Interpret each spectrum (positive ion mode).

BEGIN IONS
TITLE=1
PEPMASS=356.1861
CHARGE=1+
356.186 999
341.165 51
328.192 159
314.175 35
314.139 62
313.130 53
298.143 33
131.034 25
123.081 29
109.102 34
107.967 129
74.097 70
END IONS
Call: Ion formula C21H26NO4+; adduct and structure open. Retention time: 5.5 min.
Peak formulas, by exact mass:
  74.097 C4H12N+
  109.102 C8H13+
  131.034 C5H7O4+
  298.143 C18H20NO3+ loss of C3H6O
  314.139 C18H20NO4+ loss of C3H6
  314.175 C19H24NO3+ loss of C2H2O
  328.192 C20H26NO3+ loss of CO
  356.186 C21H26NO4+ precursor

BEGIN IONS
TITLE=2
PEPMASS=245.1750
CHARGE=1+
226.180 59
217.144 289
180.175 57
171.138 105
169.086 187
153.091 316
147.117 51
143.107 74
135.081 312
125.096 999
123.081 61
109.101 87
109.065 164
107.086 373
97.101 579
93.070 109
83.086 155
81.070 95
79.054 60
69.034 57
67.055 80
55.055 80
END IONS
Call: Tentative: Diethyl azelate (C13H24O4, [M+H]+), CCOC(=O)CCCCCCCC(=O)OCC, or a close isomer. Class: Fatty Acyls. Retention time: 5.5 min.
Peak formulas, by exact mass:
  81.070 C6H9+
  83.086 C6H11+
  93.070 C7H9+
  97.101 C7H13+
  107.086 C8H11+
  109.101 C8H13+
  125.096 C8H13O+
  143.107 C8H15O2+
  171.138 C10H19O2+ loss of C3H6O2
  217.144 C11H21O4+ loss of C2H4

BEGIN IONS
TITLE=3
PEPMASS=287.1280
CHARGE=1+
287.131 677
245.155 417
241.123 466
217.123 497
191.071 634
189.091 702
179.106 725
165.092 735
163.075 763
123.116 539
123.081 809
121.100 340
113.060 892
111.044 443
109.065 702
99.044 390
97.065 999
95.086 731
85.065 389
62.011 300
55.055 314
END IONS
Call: Ion formula C17H19O4+; adduct and structure open. Retention time: 5.6 min.
Peak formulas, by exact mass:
  55.055 C4H7+
  85.065 C5H9O+
  95.086 C7H11+
  97.065 C6H9O+
  99.044 C5H7O2+
  109.065 C7H9O+
  111.044 C6H7O2+
  113.060 C6H9O2+
  123.116 C9H15+
  163.075 C10H11O2+
  165.092 C10H13O2+
  189.091 C12H13O2+ loss of C5H6O2
  191.071 C11H11O3+ loss of C6H8O
  217.123 C14H17O2+ loss of C3H2O2
  241.123 C16H17O2+ loss of CH2O2
  287.131 C17H19O4+ precursor

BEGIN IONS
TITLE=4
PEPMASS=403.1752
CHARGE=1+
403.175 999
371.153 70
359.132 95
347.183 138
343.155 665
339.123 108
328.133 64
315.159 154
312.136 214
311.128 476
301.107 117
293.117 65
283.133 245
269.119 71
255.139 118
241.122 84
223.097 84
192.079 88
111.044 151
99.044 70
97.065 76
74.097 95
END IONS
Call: C22H27O7+; most likely C22H26O7 as [M+H]+. No structure assigned. Retention time: 5.9 min.
Peak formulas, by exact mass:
  97.065 C6H9O+
  99.044 C5H7O2+
  111.044 C6H7O2+
  192.079 C11H12O3+•
  223.097 C12H15O4+
  241.122 C16H17O2+
  255.139 C17H19O2+
  269.119 C17H17O3+
  283.133 C18H19O3+
  293.117 C19H17O3+
  301.107 C17H17O5+
  311.128 C19H19O4+ loss of C3H8O3
  312.136 C19H20O4+•
  315.159 C19H23O4+ loss of C3H4O3
  339.123 C20H19O5+ loss of C2H8O2
  343.155 C20H23O5+ loss of C2H4O2
  403.175 C22H27O7+ precursor

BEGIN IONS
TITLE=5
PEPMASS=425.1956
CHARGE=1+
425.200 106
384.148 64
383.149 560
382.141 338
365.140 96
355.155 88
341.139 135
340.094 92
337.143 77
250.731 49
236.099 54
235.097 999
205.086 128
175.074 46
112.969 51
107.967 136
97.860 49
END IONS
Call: Ion formula probably C25H29O6+. Another ion of the same compound would help confirm this. Retention time: 5.9 min.
Peak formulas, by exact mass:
  205.086 C12H13O3+
  235.097 C13H15O4+
  337.143 C21H21O4+ loss of C4H8O2
  341.139 C20H21O5+ loss of C5H8O
  355.155 C21H23O5+ loss of C4H6O
  365.140 C22H21O5+ loss of C3H8O
  382.141 C22H22O6+•
  383.149 C22H23O6+ loss of C3H6
  425.200 C25H29O6+ precursor

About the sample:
Organism: Homo sapiens
Instrument: Q Exactive
Study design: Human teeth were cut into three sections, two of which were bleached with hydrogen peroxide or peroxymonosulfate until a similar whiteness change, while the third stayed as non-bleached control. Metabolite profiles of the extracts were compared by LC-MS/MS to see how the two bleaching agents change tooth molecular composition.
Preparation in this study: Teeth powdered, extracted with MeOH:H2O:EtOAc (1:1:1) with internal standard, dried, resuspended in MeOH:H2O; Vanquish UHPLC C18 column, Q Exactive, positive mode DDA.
Treatment: peroxymonosulfate bleaching
Material: tooth crown (enamel and dentin)
Method: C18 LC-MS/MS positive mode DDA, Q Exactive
Project: phase 3 300 human teeth samples
Tags: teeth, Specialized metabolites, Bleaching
